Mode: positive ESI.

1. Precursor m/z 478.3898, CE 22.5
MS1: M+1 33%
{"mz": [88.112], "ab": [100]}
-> Ion formula C29H52NO4+; adduct and structure open. RT = 3.9 min.
Peak assignments: 88.112: C5H14N+

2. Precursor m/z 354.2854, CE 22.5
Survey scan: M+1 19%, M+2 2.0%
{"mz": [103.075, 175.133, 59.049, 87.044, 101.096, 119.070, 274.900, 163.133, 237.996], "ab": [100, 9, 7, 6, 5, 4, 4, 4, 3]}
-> Ion C17H40NO6+, likely [M+NH4]+ of C17H36O6; structure open. Likely class: Organooxygen compounds. RT = 4.5 min.
Ranked candidates for C17H36O6 [M+NH4]+: 0.28 CCCCOCCOCCOCOCCOCCOCCCC | 0.72 not listed
Peak assignments: 175.133: C9H19O3+ | 119.070: C5H11O3+ | 103.075: C5H11O2+ | 101.096: C6H13O+ | 87.044: C4H7O2+ | 59.049: C3H7O+

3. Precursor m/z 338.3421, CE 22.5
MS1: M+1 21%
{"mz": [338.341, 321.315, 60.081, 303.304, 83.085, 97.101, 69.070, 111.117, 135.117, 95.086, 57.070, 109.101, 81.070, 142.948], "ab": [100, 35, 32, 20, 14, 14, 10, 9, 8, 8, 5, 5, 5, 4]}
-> Ion formula C22H44NO+; adduct and structure open. RT = 5.6 min.
Peak assignments: 338.341: C22H44NO+ precursor | 321.315: C22H41O+ | 303.304: C22H39+ | 135.117: C10H15+ | 111.117: C8H15+ | 109.101: C8H13+ | 97.101: C7H13+ | 95.086: C7H11+ | 83.085: C6H11+ | 81.070: C6H9+ | 69.070: C5H9+ | 60.081: C3H10N+ | 57.070: C4H9+

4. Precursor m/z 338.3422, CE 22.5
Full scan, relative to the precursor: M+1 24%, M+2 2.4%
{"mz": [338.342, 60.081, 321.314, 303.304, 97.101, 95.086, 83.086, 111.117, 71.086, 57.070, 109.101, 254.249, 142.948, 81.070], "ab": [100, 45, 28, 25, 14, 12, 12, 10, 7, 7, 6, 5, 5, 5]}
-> Ion C22H44NO+, likely [M+H]+ of C22H43NO; structure open. RT = 5.3 min.
Peak assignments: 338.342: C22H44NO+ precursor | 321.314: C22H41O+ | 303.304: C22H39+ | 254.249: C16H32NO+ | 111.117: C8H15+ | 109.101: C8H13+ | 97.101: C7H13+ | 95.086: C7H11+ | 83.086: C6H11+ | 81.070: C6H9+ | 71.086: C5H11+ | 60.081: C3H10N+ | 57.070: C4H9+

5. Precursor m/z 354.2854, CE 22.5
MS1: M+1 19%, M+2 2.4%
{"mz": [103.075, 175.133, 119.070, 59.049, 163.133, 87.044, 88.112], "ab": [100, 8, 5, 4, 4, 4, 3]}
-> Ion C17H40NO6+, likely [M+NH4]+ of C17H36O6; structure open. RT = 4.8 min.
Ranked candidates for C17H36O6 [M+NH4]+: 0.28 CCCCOCCOCCOCOCCOCCOCCCC | 0.72 not listed
Peak assignments: 175.133: C9H19O3+ | 119.070: C5H11O3+ | 103.075: C5H11O2+ | 59.049: C3H7O+

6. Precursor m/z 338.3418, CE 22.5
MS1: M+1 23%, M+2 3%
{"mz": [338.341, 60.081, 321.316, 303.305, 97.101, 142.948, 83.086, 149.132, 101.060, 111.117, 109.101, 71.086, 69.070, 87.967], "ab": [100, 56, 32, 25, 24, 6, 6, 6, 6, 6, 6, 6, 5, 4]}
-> Ion C22H44NO+, likely [M+H]+ of C22H43NO; structure open. RT = 4.6 min.
Peak assignments: 338.341: C22H44NO+ precursor | 321.316: C22H41O+ | 303.305: C22H39+ | 149.132: C11H17+ | 111.117: C8H15+ | 109.101: C8H13+ | 97.101: C7H13+ | 83.086: C6H11+ | 71.086: C5H11+ | 69.070: C5H9+ | 60.081: C3H10N+

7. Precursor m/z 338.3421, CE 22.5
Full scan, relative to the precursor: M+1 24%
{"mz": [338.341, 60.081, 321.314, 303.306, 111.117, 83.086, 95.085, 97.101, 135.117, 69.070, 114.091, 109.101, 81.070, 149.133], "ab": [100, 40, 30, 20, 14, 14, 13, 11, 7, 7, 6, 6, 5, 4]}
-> Ion formula C22H44NO+; adduct and structure open. RT = 4.9 min.
Peak assignments: 338.341: C22H44NO+ precursor | 321.314: C22H41O+ | 303.306: C22H39+ | 149.133: C11H17+ | 135.117: C10H15+ | 114.091: C6H12NO+ | 111.117: C8H15+ | 109.101: C8H13+ | 97.101: C7H13+ | 95.085: C7H11+ | 83.086: C6H11+ | 81.070: C6H9+ | 69.070: C5H9+ | 60.081: C3H10N+

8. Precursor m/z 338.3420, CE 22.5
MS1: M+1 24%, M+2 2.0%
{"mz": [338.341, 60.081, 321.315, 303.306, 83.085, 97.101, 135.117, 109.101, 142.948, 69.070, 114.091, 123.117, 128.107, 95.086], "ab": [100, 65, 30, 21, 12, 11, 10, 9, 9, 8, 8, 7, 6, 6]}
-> Ion formula C22H44NO+; adduct and structure open. RT = 4.4 min.
Peak assignments: 338.341: C22H44NO+ precursor | 321.315: C22H41O+ | 303.306: C22H39+ | 135.117: C10H15+ | 128.107: C7H14NO+ | 123.117: C9H15+ | 114.091: C6H12NO+ | 109.101: C8H13+ | 97.101: C7H13+ | 95.086: C7H11+ | 83.085: C6H11+ | 69.070: C5H9+ | 60.081: C3H10N+

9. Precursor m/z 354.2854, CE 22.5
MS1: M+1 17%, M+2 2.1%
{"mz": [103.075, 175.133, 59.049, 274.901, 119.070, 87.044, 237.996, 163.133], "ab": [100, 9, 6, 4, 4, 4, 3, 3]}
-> Ion C17H40NO6+, likely [M+NH4]+ of C17H36O6; structure open. RT = 5.7 min.
Ranked candidates for C17H36O6 [M+NH4]+: 0.28 CCCCOCCOCCOCOCCOCCOCCCC | 0.72 not listed
Peak assignments: 175.133: C9H19O3+ | 119.070: C5H11O3+ | 103.075: C5H11O2+ | 59.049: C3H7O+

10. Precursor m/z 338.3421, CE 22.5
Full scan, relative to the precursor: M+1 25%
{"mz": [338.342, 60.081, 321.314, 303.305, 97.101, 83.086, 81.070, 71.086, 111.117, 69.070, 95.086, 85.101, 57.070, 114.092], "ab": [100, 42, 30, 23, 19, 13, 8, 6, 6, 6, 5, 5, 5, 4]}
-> Ion formula C22H44NO+; adduct and structure open. RT = 5.7 min.
Peak assignments: 338.342: C22H44NO+ precursor | 321.314: C22H41O+ | 303.305: C22H39+ | 114.092: C6H12NO+ | 111.117: C8H15+ | 97.101: C7H13+ | 95.086: C7H11+ | 85.101: C6H13+ | 83.086: C6H11+ | 81.070: C6H9+ | 71.086: C5H11+ | 69.070: C5H9+ | 60.081: C3H10N+ | 57.070: C4H9+

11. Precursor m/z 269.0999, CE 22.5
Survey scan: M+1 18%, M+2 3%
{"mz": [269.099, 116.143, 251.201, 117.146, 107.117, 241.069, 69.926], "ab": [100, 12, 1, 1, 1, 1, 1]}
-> Unassigned. RT = 5.7 min

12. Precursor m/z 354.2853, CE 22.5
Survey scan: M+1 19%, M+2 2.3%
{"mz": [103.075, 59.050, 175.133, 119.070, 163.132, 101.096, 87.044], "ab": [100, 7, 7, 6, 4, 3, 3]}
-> Ion C17H40NO6+, likely [M+NH4]+ of C17H36O6; structure open. Likely class: Organooxygen compounds. RT = 5.5 min.
Ranked candidates for C17H36O6 [M+NH4]+: 0.28 CCCCOCCOCCOCOCCOCCOCCCC | 0.72 not listed
Peak assignments: 175.133: C9H19O3+ | 163.132: C8H19O3+ | 119.070: C5H11O3+ | 103.075: C5H11O2+ | 59.050: C3H7O+

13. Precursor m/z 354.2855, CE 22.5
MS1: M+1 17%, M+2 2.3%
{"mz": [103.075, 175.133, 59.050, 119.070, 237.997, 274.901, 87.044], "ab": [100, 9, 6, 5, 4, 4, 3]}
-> Ion C17H40NO6+, likely [M+NH4]+ of C17H36O6; structure open. RT = 4.0 min.
Ranked candidates for C17H36O6 [M+NH4]+: 0.28 CCCCOCCOCCOCOCCOCCOCCCC | 0.72 not listed
Peak assignments: 175.133: C9H19O3+ | 119.070: C5H11O3+ | 103.075: C5H11O2+ | 59.050: C3H7O+

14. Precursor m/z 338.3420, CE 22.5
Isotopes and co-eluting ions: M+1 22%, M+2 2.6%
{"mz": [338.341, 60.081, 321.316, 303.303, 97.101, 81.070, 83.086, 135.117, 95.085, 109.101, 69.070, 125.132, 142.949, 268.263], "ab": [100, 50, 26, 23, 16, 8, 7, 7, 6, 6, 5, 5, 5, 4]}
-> Ion formula C22H44NO+; adduct and structure open. RT = 4.5 min.
Peak assignments: 338.341: C22H44NO+ precursor | 321.316: C22H41O+ | 303.303: C22H39+ | 268.263: C17H34NO+ | 135.117: C10H15+ | 125.132: C9H17+ | 109.101: C8H13+ | 97.101: C7H13+ | 95.085: C7H11+ | 83.086: C6H11+ | 81.070: C6H9+ | 69.070: C5H9+ | 60.081: C3H10N+

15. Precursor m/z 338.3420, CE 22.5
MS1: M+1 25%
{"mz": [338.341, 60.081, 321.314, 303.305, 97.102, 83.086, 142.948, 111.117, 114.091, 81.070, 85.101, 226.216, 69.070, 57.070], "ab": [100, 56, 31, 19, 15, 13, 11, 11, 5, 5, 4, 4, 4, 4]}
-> Ion formula C22H44NO+; adduct and structure open. RT = 5.8 min.
Peak assignments: 338.341: C22H44NO+ precursor | 321.314: C22H41O+ | 303.305: C22H39+ | 226.216: C14H28NO+ | 114.091: C6H12NO+ | 111.117: C8H15+ | 97.102: C7H13+ | 85.101: C6H13+ | 83.086: C6H11+ | 81.070: C6H9+ | 69.070: C5H9+ | 60.081: C3H10N+ | 57.070: C4H9+

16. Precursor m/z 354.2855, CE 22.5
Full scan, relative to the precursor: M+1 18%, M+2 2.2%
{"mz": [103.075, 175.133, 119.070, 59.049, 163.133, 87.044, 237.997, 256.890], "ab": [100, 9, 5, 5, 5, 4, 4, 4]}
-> Ion C17H40NO6+, likely [M+NH4]+ of C17H36O6; structure open. Likely class: Organooxygen compounds. RT = 4.1 min.
Ranked candidates for C17H36O6 [M+NH4]+: 0.28 CCCCOCCOCCOCOCCOCCOCCCC | 0.72 not listed
Peak assignments: 175.133: C9H19O3+ | 163.133: C8H19O3+ | 119.070: C5H11O3+ | 103.075: C5H11O2+ | 87.044: C4H7O2+ | 59.049: C3H7O+

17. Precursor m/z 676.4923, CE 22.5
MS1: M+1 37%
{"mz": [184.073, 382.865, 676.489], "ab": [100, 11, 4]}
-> PC 28:1, C36H70NO8P, [M+H]+; phosphatidylcholine by its class-specific fragments. Sum composition; the individual chains are not resolved. RT = 5.7 min.
Peak assignments: 676.489: C36H71NO8P+ precursor | 184.073: C5H15NO4P+

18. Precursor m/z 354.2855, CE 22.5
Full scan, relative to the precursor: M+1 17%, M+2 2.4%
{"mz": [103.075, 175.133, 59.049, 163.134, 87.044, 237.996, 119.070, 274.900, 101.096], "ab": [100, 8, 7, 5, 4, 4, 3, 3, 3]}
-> Ion C17H40NO6+, likely [M+NH4]+ of C17H36O6; structure open. RT = 5.2 min.
Ranked candidates for C17H36O6 [M+NH4]+: 0.28 CCCCOCCOCCOCOCCOCCOCCCC | 0.72 not listed
Peak assignments: 175.133: C9H19O3+ | 163.134: C8H19O3+ | 103.075: C5H11O2+ | 59.049: C3H7O+

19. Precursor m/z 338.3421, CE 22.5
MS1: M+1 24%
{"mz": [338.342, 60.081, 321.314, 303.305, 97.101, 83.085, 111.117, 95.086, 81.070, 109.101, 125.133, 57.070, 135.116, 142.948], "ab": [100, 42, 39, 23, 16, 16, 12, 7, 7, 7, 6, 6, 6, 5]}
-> Ion C22H44NO+, likely [M+H]+ of C22H43NO; structure open. RT = 5.0 min.
Peak assignments: 338.342: C22H44NO+ precursor | 321.314: C22H41O+ | 303.305: C22H39+ | 135.116: C10H15+ | 125.133: C9H17+ | 111.117: C8H15+ | 109.101: C8H13+ | 97.101: C7H13+ | 95.086: C7H11+ | 83.085: C6H11+ | 81.070: C6H9+ | 60.081: C3H10N+ | 57.070: C4H9+

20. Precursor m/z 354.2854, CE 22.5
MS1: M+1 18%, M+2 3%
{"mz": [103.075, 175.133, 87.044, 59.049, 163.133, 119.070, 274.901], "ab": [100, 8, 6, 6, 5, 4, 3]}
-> Ion C17H40NO6+, likely [M+NH4]+ of C17H36O6; structure open. Likely class: Organooxygen compounds. RT = 5.0 min.
Ranked candidates for C17H36O6 [M+NH4]+: 0.28 CCCCOCCOCCOCOCCOCCOCCCC | 0.72 not listed
Peak assignments: 175.133: C9H19O3+ | 163.133: C8H19O3+ | 119.070: C5H11O3+ | 103.075: C5H11O2+ | 87.044: C4H7O2+ | 59.049: C3H7O+

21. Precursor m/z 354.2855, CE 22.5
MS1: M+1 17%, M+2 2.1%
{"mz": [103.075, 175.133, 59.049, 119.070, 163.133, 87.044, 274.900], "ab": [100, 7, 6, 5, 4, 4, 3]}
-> Ion C17H40NO6+, likely [M+NH4]+ of C17H36O6; structure open. Likely class: Organooxygen compounds. RT = 4.3 min.
Ranked candidates for C17H36O6 [M+NH4]+: 0.28 CCCCOCCOCCOCOCCOCCOCCCC | 0.72 not listed
Peak assignments: 175.133: C9H19O3+ | 119.070: C5H11O3+ | 103.075: C5H11O2+ | 59.049: C3H7O+

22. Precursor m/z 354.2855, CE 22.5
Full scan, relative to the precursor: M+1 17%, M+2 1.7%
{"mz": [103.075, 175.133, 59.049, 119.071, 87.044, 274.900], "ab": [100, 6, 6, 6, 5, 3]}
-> Ion C17H40NO6+, likely [M+NH4]+ of C17H36O6; structure open. Likely class: Organooxygen compounds. RT = 5.6 min.
Ranked candidates for C17H36O6 [M+NH4]+: 0.28 CCCCOCCOCCOCOCCOCCOCCCC | 0.72 not listed
Peak assignments: 175.133: C9H19O3+ | 119.071: C5H11O3+ | 103.075: C5H11O2+ | 87.044: C4H7O2+ | 59.049: C3H7O+

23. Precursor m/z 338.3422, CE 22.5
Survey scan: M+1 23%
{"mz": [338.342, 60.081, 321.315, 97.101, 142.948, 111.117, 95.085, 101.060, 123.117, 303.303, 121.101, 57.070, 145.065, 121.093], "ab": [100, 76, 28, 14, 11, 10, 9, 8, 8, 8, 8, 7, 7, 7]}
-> Ion formula C22H44NO+; adduct and structure open. RT = 4.0 min.
Peak assignments: 338.342: C22H44NO+ precursor | 321.315: C22H41O+ | 303.303: C22H39+ | 123.117: C9H15+ | 121.101: C9H13+ | 111.117: C8H15+ | 97.101: C7H13+ | 95.085: C7H11+ | 60.081: C3H10N+ | 57.070: C4H9+

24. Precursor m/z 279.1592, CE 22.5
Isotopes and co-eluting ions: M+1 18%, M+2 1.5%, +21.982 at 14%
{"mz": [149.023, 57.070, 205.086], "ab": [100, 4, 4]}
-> Ion C16H23O4+, likely [M+H]+ of C16H22O4; structure open. Likely class: Benzene and substituted derivatives. RT = 4.6 min.
Ranked candidates for C16H22O4 [M+H]+: 0.38 Dibutyl phthalate, CCCCOC(=O)c1ccccc1C(=O)OCCCC | 0.12 Octyl hydrogen phthalate, CCCCCCCCOC(=O)c1ccccc1C(=O)O | 0.07 Butyl isobutyl phthalate, CCCCOC(=O)c1ccccc1C(=O)OCC(C)C | 0.07 Diisobutyl phthalate, CC(C)COC(=O)c1ccccc1C(=O)OCC(C)C | 0.36 not listed
Peak assignments: 149.023: C8H5O3+

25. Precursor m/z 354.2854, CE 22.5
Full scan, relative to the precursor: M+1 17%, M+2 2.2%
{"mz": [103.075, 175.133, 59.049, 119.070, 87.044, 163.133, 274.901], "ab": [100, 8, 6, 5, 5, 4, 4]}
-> Ion C17H40NO6+, likely [M+NH4]+ of C17H36O6; structure open. Likely class: Organooxygen compounds. RT = 5.3 min.
Ranked candidates for C17H36O6 [M+NH4]+: 0.28 CCCCOCCOCCOCOCCOCCOCCCC | 0.72 not listed
Peak assignments: 175.133: C9H19O3+ | 119.070: C5H11O3+ | 103.075: C5H11O2+ | 87.044: C4H7O2+ | 59.049: C3H7O+

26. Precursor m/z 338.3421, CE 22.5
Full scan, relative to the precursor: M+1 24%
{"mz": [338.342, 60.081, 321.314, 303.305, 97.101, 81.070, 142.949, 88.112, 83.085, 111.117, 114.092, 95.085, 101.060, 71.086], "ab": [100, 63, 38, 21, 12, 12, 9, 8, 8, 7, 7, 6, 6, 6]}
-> Ion C22H44NO+, likely [M+H]+ of C22H43NO; structure open. RT = 4.2 min.
Peak assignments: 338.342: C22H44NO+ precursor | 321.314: C22H41O+ | 303.305: C22H39+ | 114.092: C6H12NO+ | 111.117: C8H15+ | 97.101: C7H13+ | 95.085: C7H11+ | 88.112: C5H14N+ | 83.085: C6H11+ | 81.070: C6H9+ | 71.086: C5H11+ | 60.081: C3H10N+

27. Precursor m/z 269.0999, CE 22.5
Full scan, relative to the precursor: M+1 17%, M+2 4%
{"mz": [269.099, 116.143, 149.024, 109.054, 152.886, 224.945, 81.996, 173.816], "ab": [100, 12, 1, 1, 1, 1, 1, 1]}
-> No confident match or formula. RT = 4.5 min

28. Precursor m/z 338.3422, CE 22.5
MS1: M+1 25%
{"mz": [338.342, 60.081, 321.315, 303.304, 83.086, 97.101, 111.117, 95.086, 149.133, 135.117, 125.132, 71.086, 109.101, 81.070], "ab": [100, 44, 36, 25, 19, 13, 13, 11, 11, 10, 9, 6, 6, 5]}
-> Ion C22H44NO+, likely [M+H]+ of C22H43NO; structure open. RT = 5.2 min.
Peak assignments: 338.342: C22H44NO+ precursor | 321.315: C22H41O+ | 303.304: C22H39+ | 149.133: C11H17+ | 135.117: C10H15+ | 125.132: C9H17+ | 111.117: C8H15+ | 109.101: C8H13+ | 97.101: C7H13+ | 95.086: C7H11+ | 83.086: C6H11+ | 81.070: C6H9+ | 71.086: C5H11+ | 60.081: C3H10N+

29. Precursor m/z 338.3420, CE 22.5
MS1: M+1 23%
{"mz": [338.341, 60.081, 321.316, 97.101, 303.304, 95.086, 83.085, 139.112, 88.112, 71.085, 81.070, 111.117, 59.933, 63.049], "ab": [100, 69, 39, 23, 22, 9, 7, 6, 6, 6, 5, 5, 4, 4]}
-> Ion C22H44NO+, likely [M+H]+ of C22H43NO; structure open. RT = 4.1 min.
Peak assignments: 338.341: C22H44NO+ precursor | 321.316: C22H41O+ | 303.304: C22H39+ | 139.112: C9H15O+ | 111.117: C8H15+ | 97.101: C7H13+ | 95.086: C7H11+ | 88.112: C5H14N+ | 83.085: C6H11+ | 81.070: C6H9+ | 71.085: C5H11+ | 60.081: C3H10N+

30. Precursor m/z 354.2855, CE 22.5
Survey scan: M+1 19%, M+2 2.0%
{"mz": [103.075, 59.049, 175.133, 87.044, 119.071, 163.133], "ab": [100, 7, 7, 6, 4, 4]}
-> Ion C17H40NO6+, likely [M+NH4]+ of C17H36O6; structure open. Likely class: Organooxygen compounds. RT = 4.9 min.
Ranked candidates for C17H36O6 [M+NH4]+: 0.28 CCCCOCCOCCOCOCCOCCOCCCC | 0.72 not listed
Peak assignments: 175.133: C9H19O3+ | 163.133: C8H19O3+ | 119.071: C5H11O3+ | 103.075: C5H11O2+ | 87.044: C4H7O2+ | 59.049: C3H7O+

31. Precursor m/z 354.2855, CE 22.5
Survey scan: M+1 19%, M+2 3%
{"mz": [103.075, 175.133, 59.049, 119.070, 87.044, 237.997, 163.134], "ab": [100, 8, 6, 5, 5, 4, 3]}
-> Ion C17H40NO6+, likely [M+NH4]+ of C17H36O6; structure open. Likely class: Organooxygen compounds. RT = 4.4 min.
Ranked candidates for C17H36O6 [M+NH4]+: 0.28 CCCCOCCOCCOCOCCOCCOCCCC | 0.72 not listed
Peak assignments: 175.133: C9H19O3+ | 119.070: C5H11O3+ | 103.075: C5H11O2+ | 87.044: C4H7O2+ | 59.049: C3H7O+

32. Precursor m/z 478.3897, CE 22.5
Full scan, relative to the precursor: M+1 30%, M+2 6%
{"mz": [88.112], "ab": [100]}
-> Ion formula C29H52NO4+; adduct and structure open. RT = 4.3 min.
Peak assignments: 88.112: C5H14N+

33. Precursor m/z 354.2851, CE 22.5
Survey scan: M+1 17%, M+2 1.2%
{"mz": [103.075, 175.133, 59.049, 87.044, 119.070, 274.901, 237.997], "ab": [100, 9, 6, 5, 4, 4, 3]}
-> Ion C17H40NO6+, likely [M+NH4]+ of C17H36O6; structure open. Likely class: Organooxygen compounds. RT = 4.7 min.
Ranked candidates for C17H36O6 [M+NH4]+: 0.28 CCCCOCCOCCOCOCCOCCOCCCC | 0.72 not listed
Peak assignments: 175.133: C9H19O3+ | 119.070: C5H11O3+ | 103.075: C5H11O2+ | 87.044: C4H7O2+ | 59.049: C3H7O+

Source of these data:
Organism or sample type: Homo sapiens
Instrument: Thermo Q Exactive Orbitrap
Study design: Monophasic lipid extraction was characterised in HepG2 cancer cells. Cells were treated with a desaturase inhibitor for 24 h and compared with untreated controls to see changes in lipid families.
Material: HepG2 cells
Treatment: desaturase inhibitor
Method: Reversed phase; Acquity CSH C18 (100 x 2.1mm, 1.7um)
Time: 24 h
Strain: HepG2
Project: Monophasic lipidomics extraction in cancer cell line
